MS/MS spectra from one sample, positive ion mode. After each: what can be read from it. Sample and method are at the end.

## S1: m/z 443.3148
69.0702, int 7 <C5H9+>
81.0700, int 15 <C6H9+>
93.0699, int 7 <C7H9+>
95.0855, int 14 <C7H11+>
107.0855, int 8 <C8H11+>
109.1012, int 15 <C8H13+>
119.0855, int 7 <C9H11+>
121.1012, int 11 <C9H13+>
123.1168, int 8 <C9H15+>
133.1011, int 7
135.1167, int 8 <C10H15+>
151.0754, int 64 <C9H11O2+>
153.1274, int 6 <C10H17O+>
165.0911, int 100 <C10H13O2+>
177.0910, int 9 <C11H13O2+>
189.1637, int 10 <C14H21+>
191.1066, int 15 <C12H15O2+>
203.1066, int 7 <C13H15O2+>
205.1224, int 26 <C13H17O2+>
221.1173, int 19 <C13H17O3+>
231.1378, int 6 <C15H19O2+>
425.3473, int 8
-> Ion formula C28H43O4+; adduct and structure open. Class: Prenol lipids. (p = 0.99). Retention 5.9 min.

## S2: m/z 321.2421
67.0546, int 56 <C5H7+>
69.0702, int 40 <C5H9+>
71.0858, int 46 <C5H11+>
79.0544, int 49 <C6H7+>
81.0700, int 74 <C6H9+>
83.0856, int 39 <C6H11+>
91.0542, int 53 <C7H7+>
93.0699, int 100 <C7H9+>
95.0856, int 54 <C7H11+>
99.0804, int 36 <C6H11O+>
105.0699, int 60 <C8H9+>
107.0855, int 60 <C8H11+>
109.1012, int 39 <C8H13+>
119.0855, int 51 <C9H11+>
121.1012, int 38 <C9H13+>
131.0855, int 42 <C10H11+>
133.1012, int 44
145.1013, int 41 <C11H13+>
149.1325, int 46 <C11H17+>
165.0911, int 40 <C10H13O2+>
171.1379, int 35 <C10H19O2+>
303.2312, int 100 <C20H31O2+>
-> C20H33O3+; most likely C20H32O3 as [M+H]+. No structure assigned. (p = 0.80). Retention 5.9 min.

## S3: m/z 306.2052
57.0704, int 7 <C4H9+>
69.0702, int 11 <C5H9+>
79.0543, int 6 <C6H7+>
81.0700, int 14 <C6H9+>
84.0809, int 15 <C5H10N+>
84.9598, int 22
93.0697, int 9 <C7H9+>
95.0854, int 10 <C7H11+>
105.0698, int 6 <C8H9+>
107.0856, int 7 <C8H11+>
109.1013, int 6 <C8H13+>
120.0807, int 6 <C8H10N+>
121.1013, int 7 <C9H13+>
183.0695, int 12
199.1691, int 22 <C12H23O2+>
201.0793, int 8
244.1695, int 100 <C16H22NO+>
245.1725, int 6
252.0694, int 8
261.0738, int 11
265.1771, int 14
306.2055, int 49 <C18H28NO3+ precursor>
-> Ion formula C18H28NO3+; adduct and structure open. Possibly formed in the source. (p = 0.94). Retention 6.0 min.

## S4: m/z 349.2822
67.0546, int 4 <C5H7+>
69.0703, int 1 <C5H9+>
81.0700, int 8 <C6H9+>
82.0735, int 1
86.0965, int 1 <C5H12N+>
93.0701, int 1
95.0856, int 19 <C7H11+>
96.0889, int 3
98.9754, int 1
109.1012, int 8 <C8H13+>
110.1046, int 1
116.9860, int 1
151.1483, int 10 <C11H19+>
152.1515, int 3
155.1071, int 1
199.1693, int 3 <C12H23O2+>
211.1693, int 3 <C13H23O2+>
212.1729, int 1
265.2257, int 1
271.1910, int 1
289.1772, int 1
349.2829, int 100 <C19H38N2NaO2+ precursor>
-> C19H38N2NaO2+; most likely C19H38N2O2 as [M+Na]+. No structure assigned. Class: Carboximidic acids and derivatives. This ion alone may not settle the call. (p = 0.92). Retention 6.0 min.

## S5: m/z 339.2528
55.0547, int 6 <C4H7+>
57.0703, int 15 <C4H9+>
67.0546, int 10 <C5H7+>
69.0702, int 17 <C5H9+>
73.0650, int 7
81.0701, int 11 <C6H9+>
83.0857, int 7 <C6H11+>
84.0445, int 6
93.0698, int 8 <C7H9+>
95.0855, int 13 <C7H11+>
105.0699, int 6 <C8H9+>
107.0854, int 10 <C8H11+>
109.1012, int 7 <C8H13+>
111.0804, int 5 <C7H11O+>
121.1012, int 9 <C9H13+>
133.1011, int 6
149.0960, int 5 <C10H13O+>
209.1538, int 6
293.2469, int 32 <C19H33O2+>
303.2309, int 14 <C20H31O2+>
321.2422, int 100 <C20H33O3+>
322.2453, int 10
-> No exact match. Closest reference: bempedoic acid, CC(C)(CCCCCC(O)CCCCCC(C)(C)C(=O)O)C(=O)O ([M+H-2H2O]+ 309.2424), shifted by +30.0106 (+CH2O). That gives C20H35O4+. Treat the relationship as a lead only. Retention 6.1 min.

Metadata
Sample origin: Homo sapiens
Mass spectrometer: Q Exactive
Study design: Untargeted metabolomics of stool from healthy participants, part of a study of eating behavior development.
Extract: ethanol-water (9:1)
Clinical group: healthy
Material: stool
Method: C18 RP-UHPLC, Q Exactive, positive mode
Study: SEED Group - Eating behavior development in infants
